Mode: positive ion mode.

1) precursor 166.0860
84.0112:12 84.9596:8 88.9524:6 100.0231:11 102.0218:50 103.0540:3 109.0283:9[C6H5O2+ (C3H7N lost)] 120.0323:15 120.0806:100[C8H10N+ (CH2O2 lost)] 131.0490:4
Call: Ion C9H12NO2+, likely [M+H]+ of C9H11NO2; structure open. (p = 0.94). RT = 0.7 min.
Possible structures (probability): Cinnamic acid, O=C(O)C=Cc1ccccc1 as [M+NH4]+: 0.13 | Phenylalanine, NC(Cc1ccccc1)C(=O)O as [M+H]+: 0.08 | something else: 0.79

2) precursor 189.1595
60.0809:42[C3H10N+ (C6H11NO2 lost)] 84.0807:83[C5H10N+ (C4H11NO2 lost)] 88.9523:5 112.8956:3 114.8929:4 130.0861:100[C6H12NO2+ (C3H9N lost)] 144.1380:2 189.1594:54[precursor]
Call: Ion formula C9H21N2O2+; adduct and structure open. Class: Carboxylic acids and derivatives. (p = 1.00). RT = 0.9 min

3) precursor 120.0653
56.0497:52[C3H6N+ (CH2O2 + H2O lost)] 57.0337:3 74.0600:100[C3H8NO+ (CH2O2 lost)] 84.0443:4 102.0549:24[C4H8NO2+ (H2O lost)] 120.0653:4[precursor]
Call: Ion C4H10NO3+, likely [M+H]+ of C4H9NO3; structure open. Class: Carboxylic acids and derivatives. (p = 1.00). RT = 0.9 min.
Possible structures for C4H9NO3 [M+H]+ (probability): threonine, CC(O)C(N)C(=O)O: 0.16 | something else: 0.84

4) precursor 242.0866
85.0283:18[C4H5O2+ (C3H11NO6 lost)] 101.0231:12[C4H5O3+ (C3H11NO5 lost)] 115.0388:48[C5H7O3+ (C2H9NO5 lost)] 129.0180:44[C5H5O4+ (C2H11NO4 lost)] 133.0491:11[C5H9O4+ (C2H7NO4 lost)] 143.0336:35[C6H7O4+ (CH9NO4 lost)] 145.0491:12[C6H9O4+ (CH7NO4 lost)] 157.0129:41[C6H5O5+ (CH11NO3 lost)] 161.0441:43[C6H9O5+ (CH7NO3 lost)] 189.0390:100[C7H9O6+ (2 H2O + NH3 lost)]
Call: Ion C7H16NO8+, likely [M+NH4]+ of C7H12O8; structure open. (p = 0.98). RT = 1.2 min.
Possible structures for C7H12O8 [M+NH4]+ (probability): 2,3,5-trihydroxy-4-methoxyhexanedioic acid, COC(C(O)C(=O)O)C(O)C(O)C(=O)O: 0.07 | 3,4,5,6-tetrahydroxy-4-methoxyoxane-2-carboxylic acid, COC1(O)C(O)C(O)OC(C(=O)O)C1O: 0.04 | 3,4,5,6-tetrahydroxy-3-methoxyoxane-2-carboxylic acid, COC1(O)C(C(=O)O)OC(O)C(O)C1O: 0.04 | 2,3,4-trihydroxy-5-methoxyhexanedioic acid, COC(C(=O)O)C(O)C(O)C(O)C(=O)O (in silico): 0.03 | something else: 0.82

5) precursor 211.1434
60.0445:23[C2H6NO+ (C9H13NO lost)] 70.0651:35[C4H8N+ (C7H11NO2 lost)] 72.0807:16[C4H10N+ (C7H9NO2 lost)] 84.0806:19[C5H10N+ (C6H9NO2 lost)] 86.0963:48[C5H12N+ (C6H7NO2 lost)] 98.0599:10[C5H8NO+ (C6H11NO lost)] 129.1020:28[C6H13N2O+ (C5H6O lost)] 179.0336:9 183.1488:18[C10H19N2O+ (CO lost)] 211.1437:100[precursor]
Call: Ion C11H19N2O2+, likely [M+H]+ of C11H18N2O2; structure open. Class: Carboxylic acids and derivatives. (p = 0.95). RT = 1.6 min.
Possible structures for C11H18N2O2 [M+H]+ (probability): Cyclo(proline-leucine), CC(C)CC1NC(=O)C2CCCN2C1=O: 0.48 | something else: 0.52

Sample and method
Organism or sample type: Nicotiana benthamiana
Instrument: Q Exactive
Genotype: empty vector control
Title: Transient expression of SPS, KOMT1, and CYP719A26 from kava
Keywords: PmCYP719A26, kava
Repository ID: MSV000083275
